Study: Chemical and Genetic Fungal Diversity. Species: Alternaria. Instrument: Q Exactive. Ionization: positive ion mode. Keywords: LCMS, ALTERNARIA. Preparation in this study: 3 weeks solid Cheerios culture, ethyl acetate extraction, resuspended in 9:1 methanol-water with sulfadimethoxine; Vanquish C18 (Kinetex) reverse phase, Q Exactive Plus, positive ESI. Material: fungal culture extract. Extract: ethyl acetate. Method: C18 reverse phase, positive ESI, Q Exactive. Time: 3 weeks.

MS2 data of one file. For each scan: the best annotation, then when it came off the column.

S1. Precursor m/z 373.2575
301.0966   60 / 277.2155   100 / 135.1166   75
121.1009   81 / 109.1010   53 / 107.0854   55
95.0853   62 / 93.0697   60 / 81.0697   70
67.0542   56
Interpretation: Likely formula C20H36O6 ([M+H]+, ion C20H37O6+). Retention time: 5.2 min.
Peak formulas, by exact mass: m/z 277.2155 C18H29O2+ (C2H8O4 lost) | m/z 135.1166 C10H15+ | m/z 109.1010 C8H13+ | m/z 107.0854 C8H11+ | m/z 95.0853 C7H11+ | m/z 93.0697 C7H9+ | m/z 81.0697 C6H9+ | m/z 67.0542 C5H7+

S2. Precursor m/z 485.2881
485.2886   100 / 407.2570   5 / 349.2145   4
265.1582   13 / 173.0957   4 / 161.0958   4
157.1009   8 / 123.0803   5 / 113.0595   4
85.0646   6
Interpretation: The ion is C29H41O6+. Retention time: 5.6 min.
Peak formulas, by exact mass: m/z 485.2886 C29H41O6+ precursor | m/z 407.2570 C27H35O3+ (C2H6O3 lost) | m/z 349.2145 C24H29O2+ | m/z 265.1582 C19H21O+ | m/z 173.0957 C12H13O+ | m/z 161.0958 C11H13O+ | m/z 157.1009 C12H13+ | m/z 123.0803 C8H11O+ | m/z 113.0595 C6H9O2+ | m/z 85.0646 C5H9O+

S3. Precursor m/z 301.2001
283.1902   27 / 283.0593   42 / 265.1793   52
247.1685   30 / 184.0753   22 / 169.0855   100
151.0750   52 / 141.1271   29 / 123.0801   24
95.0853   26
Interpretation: The ion is C16H29O5+. Retention time: 5.2 min.
Peak formulas, by exact mass: m/z 283.1902 C16H27O4+ (H2O lost) | m/z 265.1793 C16H25O3+ (2 H2O lost) | m/z 247.1685 C16H23O2+ (3 H2O lost) | m/z 169.0855 C9H13O3+ | m/z 151.0750 C9H11O2+ | m/z 141.1271 C9H17O+ | m/z 123.0801 C8H11O+ | m/z 95.0853 C7H11+

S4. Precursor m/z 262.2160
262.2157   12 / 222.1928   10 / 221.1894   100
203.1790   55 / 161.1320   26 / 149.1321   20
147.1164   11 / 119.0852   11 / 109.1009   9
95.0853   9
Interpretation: The ion is C17H28NO+. Retention time: 5.2 min.
Peak formulas, by exact mass: m/z 262.2157 C17H28NO+ precursor | m/z 221.1894 C15H25O+ (C2H3N lost) | m/z 203.1790 C15H23+ (C2H5NO lost) | m/z 161.1320 C12H17+ | m/z 149.1321 C11H17+ | m/z 147.1164 C11H15+ | m/z 119.0852 C9H11+ | m/z 109.1009 C8H13+ | m/z 95.0853 C7H11+

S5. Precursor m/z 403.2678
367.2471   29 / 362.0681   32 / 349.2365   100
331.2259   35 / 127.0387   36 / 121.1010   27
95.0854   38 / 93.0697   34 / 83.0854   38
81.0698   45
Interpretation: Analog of 13,14-dihydro Prostaglandin F1-alpha (CCCCCC(O)CCC1C(O)CC(O)C1CCCCCCC(=O)O); mass difference +43.9898, +CO2. Formula C21H38O7, [M+H]+. The formula is firmer than the structure. Retention time: 4.4 min.
Peak formulas, by exact mass: m/z 367.2471 C21H35O5+ (2 H2O lost) | m/z 349.2365 C21H33O4+ (3 H2O lost) | m/z 331.2259 C21H31O3+ (H8O4 lost) | m/z 95.0854 C7H11+ | m/z 93.0697 C7H9+ | m/z 83.0854 C6H11+ | m/z 81.0698 C6H9+

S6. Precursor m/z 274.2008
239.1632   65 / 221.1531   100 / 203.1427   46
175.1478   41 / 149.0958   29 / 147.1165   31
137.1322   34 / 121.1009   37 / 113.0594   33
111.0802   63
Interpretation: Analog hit: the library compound | NC(CCCCCC(=O)O)CCCCC(=O)O | [M+H]+ | delta +28.0313 | +C2H4. Formula C14H27NO4, [M+H]+. Treat the relationship as a lead only. Retention time: 4.3 min.
Peak formulas, by exact mass: m/z 239.1632 C14H23O3+ (H2O + NH3 lost) | m/z 221.1531 C14H21O2+ (2 H2O + NH3 lost) | m/z 203.1427 C14H19O+ (H9NO3 lost) | m/z 175.1478 C13H19+ (CH9NO4 lost) | m/z 149.0958 C10H13O+ | m/z 147.1165 C11H15+ | m/z 137.1322 C10H17+ | m/z 113.0594 C6H9O2+ | m/z 111.0802 C7H11O+

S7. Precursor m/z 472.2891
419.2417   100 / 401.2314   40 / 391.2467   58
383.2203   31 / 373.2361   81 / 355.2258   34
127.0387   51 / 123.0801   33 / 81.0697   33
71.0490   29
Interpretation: Likely formula C24H38O8 ([M+NH4]+, ion C24H42NO8+). Retention time: 5.5 min.
Peak formulas, by exact mass: m/z 419.2417 C24H35O6+ (2 H2O + NH3 lost) | m/z 401.2314 C24H33O5+ (H9NO3 lost) | m/z 391.2467 C23H35O5+ (CH7NO3 lost) | m/z 383.2203 C24H31O4+ (H11NO4 lost) | m/z 373.2361 C23H33O4+ (CH9NO4 lost) | m/z 355.2258 C23H31O3+ | m/z 127.0387 C6H7O3+ | m/z 123.0801 C8H11O+ | m/z 81.0697 C6H9+ | m/z 71.0490 C4H7O+

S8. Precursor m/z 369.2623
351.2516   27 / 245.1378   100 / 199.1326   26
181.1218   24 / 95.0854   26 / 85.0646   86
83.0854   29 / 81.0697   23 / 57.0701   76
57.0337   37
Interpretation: The ion is C21H37O5+. Retention time: 6.5 min.
Peak formulas, by exact mass: m/z 351.2516 C21H35O4+ (H2O lost) | m/z 245.1378 C12H21O5+ | m/z 199.1326 C11H19O3+ | m/z 181.1218 C11H17O2+ | m/z 95.0854 C7H11+ | m/z 85.0646 C5H9O+ | m/z 83.0854 C6H11+ | m/z 81.0697 C6H9+ | m/z 57.0701 C4H9+ | m/z 57.0337 C3H5O+

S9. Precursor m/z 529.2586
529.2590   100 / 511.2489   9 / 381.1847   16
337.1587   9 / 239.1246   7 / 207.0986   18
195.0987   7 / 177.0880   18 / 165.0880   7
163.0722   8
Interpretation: Formula C24H30F2N10O2 ([M+H]+), rings plus double bonds: 14. No structure assigned. Retention time: 3.9 min.
Peak formulas, by exact mass: m/z 529.2590 C24H31F2N10O2+ precursor | m/z 511.2489 C24H29F2N10O+ (H2O lost) | m/z 381.1847 C17H23F2N6O2+ | m/z 177.0880 C7H9N6+ | m/z 165.0880 C6H9N6+ | m/z 163.0722 C6H7N6+

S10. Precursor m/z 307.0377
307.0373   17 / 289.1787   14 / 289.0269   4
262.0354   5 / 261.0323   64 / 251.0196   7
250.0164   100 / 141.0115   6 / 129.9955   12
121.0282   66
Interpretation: Likely formula C13H10N2O5S ([M+H]+, ion C13H11N2O5S+). Retention time: 3.7 min.
Peak formulas, by exact mass: m/z 307.0373 C13H11N2O5S+ precursor | m/z 261.0323 C12H9N2O3S+ (CH2O2 lost) | m/z 250.0164 C11H8NO4S+ (C2H3NO lost) | m/z 141.0115 C5H5N2OS+ | m/z 129.9955 C4H4NO2S+ | m/z 121.0282 C7H5O2+

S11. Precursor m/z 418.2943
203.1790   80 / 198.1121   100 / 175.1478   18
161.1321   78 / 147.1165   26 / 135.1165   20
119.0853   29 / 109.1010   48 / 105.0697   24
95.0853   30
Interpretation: The ion is C25H40NO4+. Retention time: 5.6 min.
Peak formulas, by exact mass: m/z 203.1790 C15H23+ | m/z 198.1121 C10H16NO3+ | m/z 175.1478 C13H19+ | m/z 161.1321 C12H17+ | m/z 147.1165 C11H15+ | m/z 135.1165 C10H15+ | m/z 119.0853 C9H11+ | m/z 109.1010 C8H13+ | m/z 105.0697 C8H9+ | m/z 95.0853 C7H11+

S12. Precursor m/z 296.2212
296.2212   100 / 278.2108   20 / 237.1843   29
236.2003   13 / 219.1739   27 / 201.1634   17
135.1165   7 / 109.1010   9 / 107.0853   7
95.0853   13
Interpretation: The ion is C17H30NO3+. Retention time: 3.7 min.
Peak formulas, by exact mass: m/z 296.2212 C17H30NO3+ precursor | m/z 278.2108 C17H28NO2+ (H2O lost) | m/z 237.1843 C15H25O2+ (C2H5NO lost) | m/z 236.2003 C15H26NO+ (C2H4O2 lost) | m/z 219.1739 C15H23O+ (C2H7NO2 lost) | m/z 201.1634 C15H21+ (C2H9NO3 lost) | m/z 135.1165 C10H15+ | m/z 109.1010 C8H13+ | m/z 107.0853 C8H11+ | m/z 95.0853 C7H11+

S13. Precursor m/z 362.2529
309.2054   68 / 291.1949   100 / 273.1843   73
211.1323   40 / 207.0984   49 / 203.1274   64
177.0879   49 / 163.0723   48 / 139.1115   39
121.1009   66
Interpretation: Likely formula C18H32O6 ([M+NH4]+, ion C18H36NO6+). Retention time: 4.3 min.
Peak formulas, by exact mass: m/z 309.2054 C18H29O4+ (2 H2O + NH3 lost) | m/z 291.1949 C18H27O3+ (H9NO3 lost) | m/z 273.1843 C18H25O2+ (H11NO4 lost) | m/z 203.1274 C10H19O4+ | m/z 139.1115 C9H15O+
Ranked candidates for C18H32O6 [M+NH4]+: delta14-10-PhytoF, CCC(O)C=CC1OC(C(O)CCCCCCCC(=O)O)CC1O 15% | delta14-9-PhytoF, CCC(O)C=CC(O)C1CC(O)C(CCCCCCCC(=O)O)O1 7% | FA 18:2+4O, CCC(O)C1CC(O)C(C=CC(O)CCCCCCCC(=O)O)O1 4% | 9-hydroxy-10-oxooctadecanedioic acid, O=C(O)CCCCCCCC(=O)C(O)CCCCCCCC(=O)O 3% | not listed 71%

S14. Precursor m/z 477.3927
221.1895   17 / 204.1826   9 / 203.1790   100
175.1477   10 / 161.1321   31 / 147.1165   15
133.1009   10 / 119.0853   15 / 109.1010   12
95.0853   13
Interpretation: The ion is C30H53O4+. Retention time: 5.1 min.
Peak formulas, by exact mass: m/z 221.1895 C15H25O+ | m/z 203.1790 C15H23+ | m/z 175.1477 C13H19+ | m/z 161.1321 C12H17+ | m/z 147.1165 C11H15+ | m/z 133.1009 C10H13+ | m/z 119.0853 C9H11+ | m/z 109.1010 C8H13+ | m/z 95.0853 C7H11+

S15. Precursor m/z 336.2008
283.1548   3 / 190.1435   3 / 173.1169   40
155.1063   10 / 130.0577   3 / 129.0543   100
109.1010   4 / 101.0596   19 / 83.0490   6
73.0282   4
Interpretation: Likely formula C15H26O7 ([M+NH4]+, ion C15H30NO7+). Retention time: 3.6 min.
Peak formulas, by exact mass: m/z 173.1169 C9H17O3+ | m/z 155.1063 C9H15O2+ | m/z 129.0543 C6H9O3+ | m/z 109.1010 C8H13+ | m/z 101.0596 C5H9O2+ | m/z 83.0490 C5H7O+ | m/z 73.0282 C3H5O2+

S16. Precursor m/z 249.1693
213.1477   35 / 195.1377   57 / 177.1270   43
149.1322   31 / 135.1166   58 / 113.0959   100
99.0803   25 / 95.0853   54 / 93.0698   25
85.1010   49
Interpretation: Likely formula C12H24O5 ([M+H]+, ion C12H25O5+). Retention time: 3.4 min.
Peak formulas, by exact mass: m/z 213.1477 C12H21O3+ (2 H2O lost) | m/z 195.1377 C12H19O2+ (3 H2O lost) | m/z 177.1270 C12H17O+ (H8O4 lost) | m/z 149.1322 C11H17+ | m/z 135.1166 C10H15+ | m/z 113.0959 C7H13O+ | m/z 99.0803 C6H11O+ | m/z 95.0853 C7H11+ | m/z 93.0698 C7H9+ | m/z 85.1010 C6H13+

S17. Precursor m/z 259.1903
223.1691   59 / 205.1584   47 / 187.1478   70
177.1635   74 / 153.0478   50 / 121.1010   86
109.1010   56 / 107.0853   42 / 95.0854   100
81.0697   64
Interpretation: Likely formula C14H26O4 ([M+H]+, ion C14H27O4+). Retention time: 3.9 min.
Peak formulas, by exact mass: m/z 223.1691 C14H23O2+ (2 H2O lost) | m/z 205.1584 C14H21O+ (3 H2O lost) | m/z 187.1478 C14H19+ (H8O4 lost) | m/z 177.1635 C13H21+ (CH6O4 lost) | m/z 109.1010 C8H13+ | m/z 107.0853 C8H11+ | m/z 95.0854 C7H11+ | m/z 81.0697 C6H9+

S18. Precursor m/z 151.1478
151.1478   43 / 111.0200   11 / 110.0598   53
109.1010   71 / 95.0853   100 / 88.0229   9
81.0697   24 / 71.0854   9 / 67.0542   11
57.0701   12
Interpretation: The ion is C11H19+. Retention time: 5.9 min.
Peak formulas, by exact mass: m/z 151.1478 C11H19+ precursor | m/z 109.1010 C8H13+ (C3H6 lost) | m/z 95.0853 C7H11+ (C4H8 lost) | m/z 81.0697 C6H9+ (C5H10 lost) | m/z 71.0854 C5H11+ (C6H8 lost) | m/z 67.0542 C5H7+ (C6H12 lost) | m/z 57.0701 C4H9+ (C7H10 lost)

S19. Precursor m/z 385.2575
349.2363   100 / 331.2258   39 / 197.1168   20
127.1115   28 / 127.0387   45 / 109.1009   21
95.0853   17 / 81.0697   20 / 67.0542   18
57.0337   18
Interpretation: The ion is C21H37O6+. Retention time: 4.7 min.
Peak formulas, by exact mass: m/z 349.2363 C21H33O4+ (2 H2O lost) | m/z 331.2258 C21H31O3+ (3 H2O lost) | m/z 197.1168 C11H17O3+ | m/z 127.1115 C8H15O+ | m/z 127.0387 C6H7O3+ | m/z 109.1009 C8H13+ | m/z 95.0853 C7H11+ | m/z 81.0697 C6H9+ | m/z 67.0542 C5H7+ | m/z 57.0337 C3H5O+

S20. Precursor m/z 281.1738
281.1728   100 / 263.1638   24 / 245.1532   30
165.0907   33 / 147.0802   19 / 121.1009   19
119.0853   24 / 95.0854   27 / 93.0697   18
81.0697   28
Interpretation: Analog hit: FA 18:2;O3 | [M+H-H2O]+ | delta -30.0470 | -C2H6. Ion formula C16H25O4+. Treat the relationship as a lead only. Retention time: 4.8 min.
Peak formulas, by exact mass: m/z 281.1728 C16H25O4+ precursor | m/z 263.1638 C16H23O3+ (H2O lost) | m/z 245.1532 C16H21O2+ (2 H2O lost) | m/z 165.0907 C10H13O2+ | m/z 147.0802 C10H11O+ | m/z 119.0853 C9H11+ | m/z 95.0854 C7H11+ | m/z 93.0697 C7H9+ | m/z 81.0697 C6H9+

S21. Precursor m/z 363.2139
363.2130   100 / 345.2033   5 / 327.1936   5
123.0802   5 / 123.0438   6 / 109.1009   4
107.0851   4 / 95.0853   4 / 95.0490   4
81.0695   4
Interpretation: The ion is C19H32NaO5+. Another ion of the same compound would help confirm this. Retention time: 6.0 min.
Peak formulas, by exact mass: m/z 363.2130 C19H32NaO5+ precursor | m/z 345.2033 C19H30NaO4+ (H2O lost) | m/z 123.0802 C8H11O+ | m/z 123.0438 C7H7O2+ | m/z 109.1009 C8H13+ | m/z 107.0851 C8H11+ | m/z 95.0853 C7H11+ | m/z 95.0490 C6H7O+ | m/z 81.0695 C6H9+

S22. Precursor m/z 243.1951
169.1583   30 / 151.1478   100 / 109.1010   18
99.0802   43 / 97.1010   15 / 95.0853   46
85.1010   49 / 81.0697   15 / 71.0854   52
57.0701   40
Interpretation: The ion is C14H27O3+. Retention time: 5.9 min.
Peak formulas, by exact mass: m/z 169.1583 C11H21O+ (C3H6O2 lost) | m/z 151.1478 C11H19+ (C3H8O3 lost) | m/z 109.1010 C8H13+ | m/z 99.0802 C6H11O+ | m/z 97.1010 C7H13+ | m/z 95.0853 C7H11+ | m/z 85.1010 C6H13+ | m/z 81.0697 C6H9+ | m/z 71.0854 C5H11+ | m/z 57.0701 C4H9+

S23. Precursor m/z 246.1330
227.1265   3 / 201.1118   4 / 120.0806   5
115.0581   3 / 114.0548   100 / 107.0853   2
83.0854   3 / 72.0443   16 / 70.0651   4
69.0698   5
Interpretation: Likely formula C11H19NO5 ([M+H]+, ion C11H20NO5+). Class: Carboxylic acids and derivatives. Retention time: 3.4 min.
Peak formulas, by exact mass: m/z 201.1118 C10H17O4+ (CH3NO lost) | m/z 120.0806 C8H10N+ | m/z 114.0548 C5H8NO2+ | m/z 72.0443 C3H6NO+ | m/z 70.0651 C4H8N+ | m/z 69.0698 C5H9+

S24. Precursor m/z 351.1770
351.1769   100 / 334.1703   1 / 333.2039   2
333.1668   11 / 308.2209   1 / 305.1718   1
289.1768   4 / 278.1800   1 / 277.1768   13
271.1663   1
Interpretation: Likely formula C17H28O6 ([M+Na]+, ion C17H28NaO6+). Retention time: 4.1 min.
Peak formulas, by exact mass: m/z 351.1769 C17H28NaO6+ precursor | m/z 333.1668 C17H26NaO5+ (H2O lost) | m/z 305.1718 C16H26NaO4+ (CH2O2 lost) | m/z 289.1768 C16H26NaO3+ (CH2O3 lost) | m/z 277.1768 C15H26NaO3+ (C2H2O3 lost) | m/z 271.1663 C16H24NaO2+ (CH4O4 lost)

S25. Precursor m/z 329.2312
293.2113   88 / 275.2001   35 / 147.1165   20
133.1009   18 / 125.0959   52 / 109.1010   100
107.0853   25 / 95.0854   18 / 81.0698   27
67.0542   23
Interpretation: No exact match. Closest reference: FA 18:2;O ([M+H]+ 297.2424), shifted by +31.9898 (+O2). Ion C18H33O5+, neutral C18H32O5. The scaffold is a hypothesis. Retention time: 5.2 min.
Peak formulas, by exact mass: m/z 293.2113 C18H29O3+ (2 H2O lost) | m/z 275.2001 C18H27O2+ (3 H2O lost) | m/z 147.1165 C11H15+ | m/z 133.1009 C10H13+ | m/z 125.0959 C8H13O+ | m/z 109.1010 C8H13+ | m/z 107.0853 C8H11+ | m/z 95.0854 C7H11+ | m/z 81.0698 C6H9+ | m/z 67.0542 C5H7+

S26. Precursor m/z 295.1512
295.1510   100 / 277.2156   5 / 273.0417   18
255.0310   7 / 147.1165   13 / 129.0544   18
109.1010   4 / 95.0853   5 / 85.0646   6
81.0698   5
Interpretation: The ion is C14H24NaO5+. Another ion of the same compound would help confirm this. Retention time: 3.8 min.
Peak formulas, by exact mass: m/z 295.1510 C14H24NaO5+ precursor | m/z 147.1165 C11H15+ | m/z 129.0544 C6H9O3+ | m/z 109.1010 C8H13+ | m/z 95.0853 C7H11+ | m/z 85.0646 C5H9O+ | m/z 81.0698 C6H9+

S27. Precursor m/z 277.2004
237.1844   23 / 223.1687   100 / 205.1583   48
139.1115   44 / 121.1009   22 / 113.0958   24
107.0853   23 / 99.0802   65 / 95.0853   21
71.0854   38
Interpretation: Likely formula C14H28O5 ([M+H]+, ion C14H29O5+). Retention time: 3.7 min.
Peak formulas, by exact mass: m/z 223.1687 C14H23O2+ (3 H2O lost) | m/z 205.1583 C14H21O+ (H8O4 lost) | m/z 139.1115 C9H15O+ | m/z 113.0958 C7H13O+ | m/z 107.0853 C8H11+ | m/z 99.0802 C6H11O+ | m/z 95.0853 C7H11+ | m/z 71.0854 C5H11+

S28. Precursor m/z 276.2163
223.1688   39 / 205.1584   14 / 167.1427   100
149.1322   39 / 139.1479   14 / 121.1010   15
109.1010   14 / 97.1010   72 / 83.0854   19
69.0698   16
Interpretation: Level 3: related to the [M+NH4]+ ion of 2-[(2R,5S)-5-[(2S)-2-hydroxybutyl]oxolan-2-yl]propanoic acid, CCC(O)CC1CCC(C(C)C(=O)O)O1, with +C3H6 (+42.0470 Da). Likely C14H26O4, observed as [M+NH4]+. The link is tentative. Retention time: 4.0 min.
Peak formulas, by exact mass: m/z 223.1688 C14H23O2+ (2 H2O + NH3 lost) | m/z 205.1584 C14H21O+ (H9NO3 lost) | m/z 167.1427 C11H19O+ | m/z 149.1322 C11H17+ | m/z 139.1479 C10H19+ | m/z 109.1010 C8H13+ | m/z 97.1010 C7H13+ | m/z 83.0854 C6H11+ | m/z 69.0698 C5H9+

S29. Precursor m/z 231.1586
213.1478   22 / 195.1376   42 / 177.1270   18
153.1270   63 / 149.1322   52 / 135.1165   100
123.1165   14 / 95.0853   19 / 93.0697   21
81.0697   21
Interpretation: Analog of 12-hydroxyjasmonic acid (O=C(O)CC1CCC(=O)C1CC=CCCO); mass difference +4.0313, +H4. So [M+H]+ of C12H22O4. Treat the relationship as a lead only. Retention time: 3.6 min.
Peak formulas, by exact mass: m/z 213.1478 C12H21O3+ (H2O lost) | m/z 195.1376 C12H19O2+ (2 H2O lost) | m/z 177.1270 C12H17O+ (3 H2O lost) | m/z 153.1270 C10H17O+ (C2H6O3 lost) | m/z 149.1322 C11H17+ (CH6O4 lost) | m/z 135.1165 C10H15+ (C2H8O4 lost) | m/z 123.1165 C9H15+ | m/z 95.0853 C7H11+ | m/z 93.0697 C7H9+ | m/z 81.0697 C6H9+

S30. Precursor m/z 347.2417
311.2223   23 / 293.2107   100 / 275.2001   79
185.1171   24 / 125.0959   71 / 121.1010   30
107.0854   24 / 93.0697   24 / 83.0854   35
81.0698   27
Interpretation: Likely formula C18H34O6 ([M+H]+, ion C18H35O6+). Retention time: 4.0 min.
Peak formulas, by exact mass: m/z 293.2107 C18H29O3+ (3 H2O lost) | m/z 275.2001 C18H27O2+ (H8O4 lost) | m/z 185.1171 C10H17O3+ | m/z 125.0959 C8H13O+ | m/z 107.0854 C8H11+ | m/z 93.0697 C7H9+ | m/z 83.0854 C6H11+ | m/z 81.0698 C6H9+

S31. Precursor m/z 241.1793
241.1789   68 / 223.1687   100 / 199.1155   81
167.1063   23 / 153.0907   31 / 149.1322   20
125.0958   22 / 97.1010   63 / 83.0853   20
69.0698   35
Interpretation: Likely formula C14H24O3 ([M+H]+, ion C14H25O3+). Retention time: 5.7 min.
Peak formulas, by exact mass: m/z 241.1789 C14H25O3+ precursor | m/z 223.1687 C14H23O2+ (H2O lost) | m/z 167.1063 C10H15O2+ (C4H10O lost) | m/z 153.0907 C9H13O2+ (C5H12O lost) | m/z 149.1322 C11H17+ (C3H8O3 lost) | m/z 125.0958 C8H13O+ | m/z 97.1010 C7H13+ | m/z 83.0853 C6H11+ | m/z 69.0698 C5H9+
